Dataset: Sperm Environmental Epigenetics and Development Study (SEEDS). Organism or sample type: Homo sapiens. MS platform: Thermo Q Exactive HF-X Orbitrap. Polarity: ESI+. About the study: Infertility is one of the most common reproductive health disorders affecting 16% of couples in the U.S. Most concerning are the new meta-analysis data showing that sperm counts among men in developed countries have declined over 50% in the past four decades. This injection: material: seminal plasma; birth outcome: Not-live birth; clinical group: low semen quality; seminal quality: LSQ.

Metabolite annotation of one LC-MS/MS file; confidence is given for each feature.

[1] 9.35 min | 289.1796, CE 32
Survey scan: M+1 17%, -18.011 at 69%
81.0701;942 = C6H9+
85.0285;6226 = C4H5O2+
86.0319;1958
91.0542;1759 = C7H7+
93.0703;1001 = C7H9+
95.0854;1393 = C7H11+
105.0701;1085 = C8H9+
117.0701;1595 = C9H9+
119.0854;2742 = C9H11+
129.0699;903 = C10H9+
131.0858;4478 = C10H11+
133.1012;1398 = C10H13+
143.0859;1421 = C11H11+
145.1016;2974 = C11H13+
147.0809;844 = C10H11O+
147.1166;850 = C11H15+
149.0959;1571 = C10H13O+
155.0860;916 = C12H11+
157.1019;1112 = C12H13+
159.1173;878 = C12H15+
165.0916;1370 = C10H13O2+
169.1013;3032 = C13H13+
171.1159;1168
173.0967;873 = C12H13O+
177.0911;2671 = C11H13O2+
183.1174;2079 = C14H15+
185.1328;1682 = C14H17+
187.1122;775 = C13H15O+
191.1068;1516 = C12H15O2+ (C6H10O lost)
225.1643;3181 = C17H21+ (CH2O2 + H2O lost)
229.0746;851
230.1466;1153
243.1752;2578 = C17H23O+ (CH2O2 lost)
253.1577;1053
271.1690;10000 = C18H23O2+ (H2O lost)
289.1789;5645 = precursor
-> Ion formula C18H25O3+; adduct and structure open. Confidence 0.99.

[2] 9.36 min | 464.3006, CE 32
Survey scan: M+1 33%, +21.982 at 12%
69.0698;184 = C5H9+
79.0542;127 = C6H7+
81.0702;645 = C6H9+
84.0807;375 = C5H10N+
85.0650;147 = C5H9O+
86.0965;308 = C5H12N+
88.0395;197 = C3H6NO2+
91.0539;141 = C7H7+
93.0698;171 = C7H9+
95.0855;143 = C7H11+
99.0802;226 = C6H11O+
110.0713;250
119.0860;155 = C9H11+
131.0864;177 = C10H11+
133.1015;136 = C10H13+
138.0914;963 = C8H12NO+
145.1017;152 = C11H13+
156.1022;295 = C8H14NO2+
159.1168;145 = C12H15+
165.0793;168 = C9H11NO2+•
169.1013;130 = C13H13+
176.1436;217 = C12H18N+
184.0965;1349 = C9H14NO3+
208.1342;131 = C12H18NO2+
222.1484;486 = C13H20NO2+
233.1404;132
302.2107;254 = C19H28NO2+
315.1932;128
348.2168;929 = C20H30NO4+
400.2859;185 = C25H38NO3+ (CH2O2 + H2O lost)
418.2978;451
428.2860;242
432.2766;315
446.2914;1147 = C26H40NO5+ (H2O lost)
455.2836;191
464.3025;10000 = precursor
-> Ion formula C26H42NO6+; adduct and structure open. Confidence 0.97.

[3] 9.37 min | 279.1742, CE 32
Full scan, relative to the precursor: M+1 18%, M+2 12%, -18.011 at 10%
81.0701;158 = C6H9+
84.9600;208
105.0702;202 = C8H9+
119.0855;227 = C9H11+
131.0861;210 = C10H11+
133.1019;186 = C10H13+
143.0863;182 = C11H11+
145.1009;282 = C11H13+
149.0234;893
155.0854;210 = C12H11+
159.1164;165 = C12H15+
167.0866;217 = C13H11+
169.1012;312 = C13H13+
181.1023;400 = C14H13+ (C6H10O lost)
183.1178;262 = C14H15+ (C6H8O lost)
185.0977;162
185.1326;207 = C14H17+ (C6H6O lost)
193.1003;217
195.0815;170 = C14H11O+ (C6H12 lost)
195.1169;648 = C15H15+ (C5H8O lost)
197.0971;170 = C14H13O+ (C6H10 lost)
197.1336;550 = C15H17+ (C5H6O lost)
199.1477;173 = C15H19+ (C5H4O lost)
205.1011;192 = C16H13+ (C4H10O lost)
209.1340;243
211.1102;176
219.1172;393 = C17H15+ (C3H8O lost)
221.1354;419
223.1090;612
235.1497;509
237.1264;323
237.1661;276
251.1822;427
261.1637;1310 = C20H21+ (H2O lost)
264.8754;161
279.1743;10000 = precursor
-> Ion formula C20H23O+; adduct and structure open. Possibly formed in the source. Confidence 0.96.

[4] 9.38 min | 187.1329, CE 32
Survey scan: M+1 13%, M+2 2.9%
59.0495;221
67.0544;4282 = C5H7+
71.0495;312
80.9454;409
81.0702;637 = C6H9+
83.0859;547 = C6H11+
85.0649;345
90.9037;318
91.0546;310
93.0702;291
95.0859;728 = C7H11+ (C3H8O3 lost)
106.9443;397
108.9595;568
109.1014;10000 = C8H13+ (C2H6O3 lost)
111.0812;331
116.9668;258
119.0852;684 = C9H11+ (CH8O3 lost)
122.9296;1129
127.0586;343
127.1120;220
130.9823;314
131.0860;309
137.0970;657 = C9H13O+ (CH6O2 lost)
140.9399;912
144.9981;316
145.0659;342
145.1034;275
154.9646;309
155.1072;2119 = C9H15O2+ (CH4O lost)
159.0128;333
159.1163;288
159.9858;357
169.0996;240
172.9904;1210
173.0495;351
173.1172;2437 = C9H17O3+ (CH2 lost)
-> C10H19O3+; most likely C10H18O3 as [M+H]+. No structure assigned. Confidence 0.95.
Candidates for C10H18O3 [M+H]+, with the chance of each: 30% Methyl 9-oxononanoate, COC(=O)CCCCCCCC=O | 70% none of these

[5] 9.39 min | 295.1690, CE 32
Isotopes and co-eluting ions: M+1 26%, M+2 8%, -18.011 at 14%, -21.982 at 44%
85.0649;325 = C5H9O+
129.0704;201 = C10H9+
143.0864;204 = C11H11+
147.0814;258 = C10H11O+
155.0861;313 = C12H11+
167.0858;341 = C13H11+
169.1029;266
173.0962;422 = C12H13O+
181.1008;379 = C14H13+
183.0806;286 = C13H11O+
185.0971;300 = C13H13O+
190.8722;272
193.1015;411 = C15H13+
195.1172;300 = C15H15+
197.0970;569 = C14H13O+ (C6H10O lost)
199.1129;283 = C14H15O+ (C6H8O lost)
207.1181;296
208.8833;538
209.1330;269 = C16H17+ (C4H6O2 lost)
211.1116;701 = C15H15O+ (C5H8O lost)
219.1177;351 = C17H15+ (C3H8O2 lost)
233.1319;245 = C18H17+ (C2H6O2 lost)
235.1539;673
236.8783;459
237.1279;1367 = C17H17O+ (C3H6O lost)
248.9047;263
249.1635;399 = C19H21+ (CH2O2 lost)
250.8938;438
251.1447;317
253.1587;421 = C18H21O+ (C2H2O lost)
259.1489;715 = C20H19+ (2 H2O lost)
267.1780;224
268.9050;261
277.1584;2355 = C20H21O+ (H2O lost)
281.9128;199
295.1698;10000 = precursor
-> Tentative composition C20H23O2+. Confidence 0.56.

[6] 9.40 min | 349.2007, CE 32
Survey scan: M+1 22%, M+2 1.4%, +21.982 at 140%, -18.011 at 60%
81.0702;785 = C6H9+
119.0857;648 = C9H11+
123.0809;687 = C8H11O+
129.0696;781 = C10H9+
131.0860;758 = C10H11+
143.0854;803 = C11H11+
145.1015;703 = C11H13+
147.0807;2432 = C10H11O+
155.0869;717
157.1008;658 = C12H13+
161.0950;641
169.1015;1219 = C13H13+
171.0806;817 = C12H11O+
173.0968;1652 = C12H13O+
183.1181;883
185.0966;1262 = C13H13O+
187.1114;1127 = C13H15O+
189.0932;768
197.0968;811
199.1128;961 = C14H15O+
211.1127;1876
215.1059;941 = C14H15O2+
229.1225;1508 = C15H17O2+
233.1175;1086 = C14H17O3+
235.1505;1069
247.1336;682 = C15H19O3+
253.1608;1013
259.1472;1310
261.1860;695 = C17H25O2+ (C3H4O3 lost)
267.1761;974
271.1692;1602 = C18H23O2+ (C2H6O3 lost)
277.1584;4675 = C20H21O+ (H8O4 lost)
295.1691;6787 = C20H23O2+ (3 H2O lost)
313.1797;10000 = C20H25O3+ (2 H2O lost)
331.1903;5239 = C20H27O4+ (H2O lost)
349.1991;3035 = precursor
-> C20H29O5+; most likely C20H28O5 as [M+H]+. No structure assigned. Confidence 0.78.

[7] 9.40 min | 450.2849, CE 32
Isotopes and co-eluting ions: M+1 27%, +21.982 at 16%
50.0281;246
50.0340;152
72.0804;74
79.0537;76
81.0699;894 = C6H9+
99.0805;408 = C6H11O+
106.0647;142
107.0730;333
119.0728;89
132.0815;175 = C9H10N+
146.0963;104
148.1116;83
160.1122;121
162.1278;858 = C11H16N+
165.0785;224
194.1176;151 = C11H16NO2+
206.1177;119
207.1252;707 = C12H17NO2+•
208.1333;407 = C12H18NO2+
232.1318;90
233.1414;316
274.1826;73
288.1960;818 = C18H26NO2+
320.1873;80
334.2011;3618 = C19H28NO4+
386.2678;86
404.2780;167
432.2749;526 = C25H38NO5+ (H2O lost)
450.2848;10000 = precursor
-> Tentative composition C25H40NO6+. Confidence 0.83.

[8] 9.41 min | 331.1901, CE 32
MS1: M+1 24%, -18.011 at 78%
81.0699;693
97.0648;1071
121.0651;664 = C8H9O+
129.0699;878
131.0862;717
143.0861;718
145.1009;651 = C11H13+
147.0806;3076 = C10H11O+
155.0854;713
157.1017;667 = C12H13+
161.0966;788 = C11H13O+
169.1012;1379 = C13H13+
171.0807;928 = C12H11O+
173.0966;1450 = C12H13O+
183.1173;1001 = C14H15+
185.0966;1516 = C13H13O+
187.1113;1647 = C13H15O+
189.0908;769
197.0957;1124 = C14H13O+
199.1124;1215 = C14H15O+
203.1071;590 = C13H15O2+
211.1114;2627 = C15H15O+
215.1069;1163
229.1221;2029 = C15H17O2+
233.1190;1036
235.1525;896
247.1328;1219
249.1695;676
253.1594;1108 = C18H21O+ (C2H6O3 lost)
259.1478;1410
267.1755;978 = C19H23O+ (CH2O2 + H2O lost)
271.1696;1506
277.1585;5444 = C20H21O+ (3 H2O lost)
295.1693;6045 = C20H23O2+ (2 H2O lost)
313.1798;10000 = C20H25O3+ (H2O lost)
331.1900;7031 = precursor
-> Level 3: related to the [M+H-H2O]+ ion of 5,9-dimethyltetracyclo[11.2.1.0,.0,]hexadecane-5,14-dicarboxylic acid, CC1(C(=O)O)CCCC2(C)C3CCC4CC3(CCC12)CC4C(=O)O, with +O -H2 (+13.9793 Da). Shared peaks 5, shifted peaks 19. That gives C20H27O4+. Treat the relationship as a lead only. Possibly an in-source product of 6.

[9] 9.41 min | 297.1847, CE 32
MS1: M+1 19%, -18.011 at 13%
79.0543;216 = C6H7+
81.0700;261 = C6H9+
84.0444;381
95.0859;260 = C7H11+
117.0703;229 = C9H9+
129.0699;377 = C10H9+
131.0855;336 = C10H11+
143.0854;464 = C11H11+
145.1014;276 = C11H13+
155.0858;553 = C12H11+
157.1013;425 = C12H13+
167.0863;423 = C13H11+
169.1015;680 = C13H13+
171.0806;218 = C12H11O+
171.1171;374 = C13H15+
181.1016;701 = C14H13+
183.1170;448 = C14H15+
185.0963;394 = C13H13O+
195.1172;756 = C15H15+
197.0952;225
197.1328;349 = C15H17+
199.1111;302 = C14H15O+ (C6H10O lost)
209.1328;385 = C16H17+ (C4H8O2 lost)
213.1273;238 = C15H17O+ (C5H8O lost)
221.1338;283
223.1088;268
235.1491;330 = C18H19+ (C2H6O2 lost)
237.1658;1283
239.1420;409
251.1825;667
253.1590;236 = C18H21O+ (C2H4O lost)
261.1635;543 = C20H21+ (2 H2O lost)
279.1736;1627 = C20H23O+ (H2O lost)
281.0515;417
283.0302;646
297.1848;10000 = precursor
-> Ion formula C20H25O2+; adduct and structure open. Confidence 1.00.

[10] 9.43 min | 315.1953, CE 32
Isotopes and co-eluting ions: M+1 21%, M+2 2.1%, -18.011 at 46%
81.0702;441 = C6H9+
85.0646;383 = C5H9O+
93.0697;364 = C7H9+
95.0855;408 = C7H11+
105.0698;397 = C8H9+
129.0701;679 = C10H9+
131.0859;685 = C10H11+
143.0853;835 = C11H11+
145.1007;577 = C11H13+
155.0856;685 = C12H11+
157.1013;813 = C12H13+
159.0806;372 = C11H11O+
167.0859;489 = C13H11+
169.1017;854 = C13H13+
171.1168;674 = C13H15+
173.0966;414 = C12H13O+
181.1011;709 = C14H13+
183.1168;575 = C14H15+
185.0960;648 = C13H13O+
185.1325;390 = C14H17+
187.1119;458 = C13H15O+
195.1168;844 = C15H15+
197.1330;572 = C15H17+
199.1117;643 = C14H15O+
213.1286;739 = C15H17O+
217.1234;364 = C14H17O2+ (C6H10O lost)
231.1391;491 = C15H19O2+ (C5H8O lost)
237.1684;604
251.1825;460
255.1783;648
257.1542;854 = C17H21O2+ (C3H6O lost)
261.1622;564
269.1916;653
279.1736;1475
297.1846;4177 = C20H25O2+ (H2O lost)
315.1951;10000 = precursor
-> Ion formula C20H27O3+; adduct and structure open. Confidence 1.00.

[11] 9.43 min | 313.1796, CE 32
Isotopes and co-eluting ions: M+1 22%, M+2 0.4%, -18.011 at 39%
81.0701;345 = C6H9+
109.0645;334 = C7H9O+
129.0695;403 = C10H9+
131.0860;269 = C10H11+
143.0861;344 = C11H11+
145.1015;295 = C11H13+
147.0807;881 = C10H11O+
155.0861;375 = C12H11+
157.1015;307 = C12H13+
161.0965;285 = C11H13O+
169.1014;701 = C13H13+
171.0804;485 = C12H11O+
173.0967;747 = C12H13O+
181.1027;286
183.1169;407 = C14H15+
185.0968;647 = C13H13O+
187.1115;707 = C13H15O+
193.1020;358 = C15H13+
195.1163;272 = C15H15+
197.0963;407 = C14H13O+
199.1113;631 = C14H15O+
211.1118;1006 = C15H15O+
215.1064;505 = C14H15O2+ (C6H10O lost)
229.1227;948 = C15H17O2+ (C5H8O lost)
233.1317;274 = C18H17+ (C2H8O3 lost)
235.1503;568
237.1273;310 = C17H17O+ (C3H8O2 lost)
249.1707;327
253.1600;755
255.1405;260
259.1480;947 = C20H19+ (3 H2O lost)
267.1787;407
271.1700;804 = C18H23O2+ (C2H2O lost)
277.1586;2578 = C20H21O+ (2 H2O lost)
295.1695;3792 = C20H23O2+ (H2O lost)
313.1799;10000 = precursor
-> Ion formula C20H25O3+; adduct and structure open. Confidence 0.99.

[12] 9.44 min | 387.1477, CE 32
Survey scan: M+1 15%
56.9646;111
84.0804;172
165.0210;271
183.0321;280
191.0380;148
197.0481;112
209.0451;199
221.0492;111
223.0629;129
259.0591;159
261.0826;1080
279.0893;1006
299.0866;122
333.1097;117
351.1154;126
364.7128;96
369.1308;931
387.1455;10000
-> No annotation.

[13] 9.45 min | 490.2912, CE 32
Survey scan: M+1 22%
55.0542;113
79.0531;129
81.0698;151
83.0603;118
83.0857;115
84.0808;331 = C5H10N+
86.0967;175
95.0601;320 = C5H7N2+
105.0697;125
107.0488;188
110.0715;5059 = C5H8N3+
112.0865;159
121.0651;158
123.0437;198
129.1021;111
130.0853;141
133.0650;111
137.0462;260
147.1143;112
156.0770;5483 = C6H10N3O2+
157.1021;141
181.1013;126
199.1121;186
217.1223;683 = C14H17O2+
426.2751;224 = C25H36N3O3+ (CH2O2 + H2O lost)
444.2854;1241 = C25H38N3O4+ (CH2O2 lost)
446.3012;137
471.7845;153
472.2838;202
480.7944;279
481.2909;331
481.8070;149
490.2927;10000 = precursor
-> Ion formula C26H40N3O6+; adduct and structure open. Confidence 1.00.
Candidates for C26H39N3O6 [M+H]+, with the chance of each: 13% O=C(CCCCCCC1C(=O)C=CC1C=CC(O)CCCCCO)NC(Cc1cnc[nH]1)C(=O)O (in silico) | 5% CCCCCC(O)C=CC1C(=O)CC(=O)C1CCCCCCC(=O)NC(Cc1cnc[nH]1)C(=O)O (in silico) | 3% CCCCCC(O)C=CC1C2CC(OO2)C1CC=CCCCC(=O)NC(Cc1cnc[nH]1)C(=O)O (in silico) | 79% none of these

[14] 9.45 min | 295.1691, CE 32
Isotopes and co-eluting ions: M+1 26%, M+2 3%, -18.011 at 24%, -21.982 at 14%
85.0648;185 = C5H9O+
97.0645;158 = C6H9O+
129.0700;376 = C10H9+
143.0849;190 = C11H11+
147.0802;479 = C10H11O+
155.0857;260 = C12H11+
167.0866;200 = C13H11+
169.1007;388 = C13H13+
171.0807;291 = C12H11O+
173.0967;718 = C12H13O+
181.1025;191
183.1174;206 = C14H15+
185.0966;454 = C13H13O+
187.1124;216 = C13H15O+
189.0924;349
193.1007;285 = C15H13+
195.1182;165
197.0965;734 = C14H13O+ (C6H10O lost)
199.1120;586 = C14H15O+ (C6H8O lost)
207.1181;181
208.8833;194
211.1119;1210 = C15H15O+ (C5H8O lost)
215.1066;190 = C14H15O2+ (C6H8 lost)
219.1170;153 = C17H15+ (C3H8O2 lost)
233.1321;194 = C18H17+ (C2H6O2 lost)
235.1549;432
236.8801;208
237.1283;418 = C17H17O+ (C3H6O lost)
249.1639;283 = C19H21+ (CH2O2 lost)
250.8916;207
251.1420;242
253.1608;358
259.1476;695 = C20H19+ (2 H2O lost)
267.1830;213
277.1588;3250 = C20H21O+ (H2O lost)
295.1696;10000 = precursor
-> Ion formula C20H23O2+; adduct and structure open. Confidence 0.99.

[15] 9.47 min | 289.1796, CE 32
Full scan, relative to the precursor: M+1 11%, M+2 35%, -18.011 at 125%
69.0698;1383 = C5H9+
81.0698;1594 = C6H9+
84.9594;1078
85.0285;1066 = C4H5O2+
91.0542;1028 = C7H7+
105.0693;1842 = C8H9+
117.0697;1842 = C9H9+
119.0854;1938 = C9H11+
129.0693;1049 = C10H9+
131.0860;3174 = C10H11+
133.1011;1344 = C10H13+
145.1011;1416 = C11H13+
157.1015;1406 = C12H13+
159.1157;1296
161.0963;1135 = C11H13O+
169.1009;1899 = C13H13+
170.1538;2407
171.1164;1786 = C13H15+
173.0956;2983 = C12H13O+
177.0907;1960 = C11H13O2+
183.0802;1165
183.1157;1522
187.1115;1423 = C13H15O+
197.0944;1011
201.1277;1278 = C14H17O+ (C4H8O2 lost)
211.0642;1561
225.1640;1490 = C17H21+ (CH2O2 + H2O lost)
229.0737;2634
231.1395;2147
242.9274;1273
243.0978;2047
243.1753;1998 = C17H23O+ (CH2O2 lost)
253.1594;2271 = C18H21O+ (2 H2O lost)
261.1864;1639
271.1688;8188 = C18H23O2+ (H2O lost)
289.1797;10000 = precursor
-> Ion formula C18H25O3+; adduct and structure open. Confidence 0.99.

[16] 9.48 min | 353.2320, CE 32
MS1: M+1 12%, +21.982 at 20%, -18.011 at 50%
67.0544;1322 = C5H7+
69.0700;1199 = C5H9+
79.0542;1017 = C6H7+
81.0700;2751 = C6H9+
85.0651;3303 = C5H9O+
91.0543;1074 = C7H7+
93.0697;1389 = C7H9+
95.0859;1129 = C7H11+
105.0701;1586 = C8H9+
107.0858;1196 = C8H11+
113.0593;2209 = C6H9O2+
117.0696;1071 = C9H9+
119.0854;1194 = C9H11+
121.1017;994 = C9H13+
129.0704;1150 = C10H9+
131.0862;2693 = C10H11+
133.1013;1584 = C10H13+
143.0862;1902 = C11H11+
145.1016;2063 = C11H13+
147.0789;949
147.1174;928 = C11H15+
157.1016;1025 = C12H13+
159.1165;1880 = C12H15+
171.1147;2163
183.1167;1047 = C14H15+
187.1122;909 = C13H15O+
189.1273;941 = C13H17O+
201.1276;897
259.1699;3015 = C17H23O2+ (C3H10O3 lost)
263.1953;1427
273.1830;1096
281.1891;2284
299.2009;7285 = C20H27O2+ (3 H2O lost)
317.2103;10000 = C20H29O3+ (2 H2O lost)
335.2240;3408
353.2360;2561 = precursor
-> Ion formula C20H33O5+; adduct and structure open. Confidence 1.00.
Candidates, with the chance of each: 7% PGI2, CCCCCC(O)C=CC1C(O)CC2OC(=CCCCC(=O)O)CC21 as [M+H]+ | 4% PGF3alpha (LMFA03010138), CCC=CCC(O)C=CC1C(O)CC(O)C1CC=CCCCC(=O)O as [M+H]+ | 4% 20-hydroxy-PGF2alpha (LMFA03010029), O=C(O)CCCC=CCC1C(O)CC(O)C1C=CC(O)CCCCCO as [M+H-H2O]+ | 85% none of these

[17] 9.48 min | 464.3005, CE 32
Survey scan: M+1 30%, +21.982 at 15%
69.0699;169 = C5H9+
72.0805;127 = C4H10N+
79.0543;105 = C6H7+
81.0702;630 = C6H9+
84.0808;511 = C5H10N+
86.0962;340 = C5H12N+
88.0393;115 = C3H6NO2+
99.0802;259 = C6H11O+
106.0646;127 = C7H8N+
110.0717;259
114.1029;93
119.0727;138
130.0867;105 = C6H12NO2+
132.0810;113 = C9H10N+
143.0858;103 = C11H11+
146.0975;114 = C10H12N+
157.1025;115
165.0792;257 = C9H11NO2+•
174.1277;93 = C12H16N+
176.1431;298 = C12H18N+
208.1343;144 = C12H18NO2+
220.1338;172 = C13H18NO2+
221.1424;258
222.1491;620 = C13H20NO2+
233.1407;105
234.1490;145 = C14H20NO2+
288.1973;139
302.2119;447 = C19H28NO2+
348.2171;1396 = C20H30NO4+
400.2806;149
418.2953;399 = C25H40NO4+ (CH2O2 lost)
419.3006;96
420.3123;254 = C25H42NO4+ (CO2 lost)
432.2757;341 = C25H38NO5+ (CH4O lost)
446.2920;572 = C26H40NO5+ (H2O lost)
464.3016;10000 = precursor
-> Ion formula C26H42NO6+; adduct and structure open. Confidence 0.97.

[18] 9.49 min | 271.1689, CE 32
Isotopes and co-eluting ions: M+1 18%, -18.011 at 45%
67.0542;230 = C5H7+
81.0696;458 = C6H9+
93.0693;189 = C7H9+
105.0700;205 = C8H9+
117.0695;192 = C9H9+
119.0857;207 = C9H11+
129.0697;620 = C10H9+
130.0493;231
131.0856;1201 = C10H11+
133.1011;238 = C10H13+
143.0857;506 = C11H11+
145.1013;801 = C11H13+
155.0853;302 = C12H11+
157.1011;482 = C12H13+
159.0818;168
159.1157;177
161.0956;189 = C11H13O+
169.1009;1553 = C13H13+
171.0804;342 = C12H11O+
171.1169;555 = C13H15+
173.0961;1948 = C12H13O+ (C6H10O lost)
175.1109;648 = C12H15O+ (C6H8O lost)
183.1175;314 = C14H15+ (C4H8O2 lost)
185.0963;607 = C13H13O+ (C5H10O lost)
187.1120;1515 = C13H15O+ (C5H8O lost)
191.1062;250 = C12H15O2+ (C6H8 lost)
193.1019;164 = C15H13+ (C3H10O2 lost)
195.1175;205 = C15H15+ (C3H8O2 lost)
197.0956;168 = C14H13O+ (C4H10O lost)
207.1157;294
209.1326;368 = C16H17+ (C2H6O2 lost)
211.1491;603 = C16H19+ (C2H4O2 lost)
225.1661;429
235.1483;1736 = C18H19+ (2 H2O lost)
253.1583;2666 = C18H21O+ (H2O lost)
271.1687;10000 = precursor
-> Ion formula C18H23O2+; adduct and structure open. Confidence 0.99.
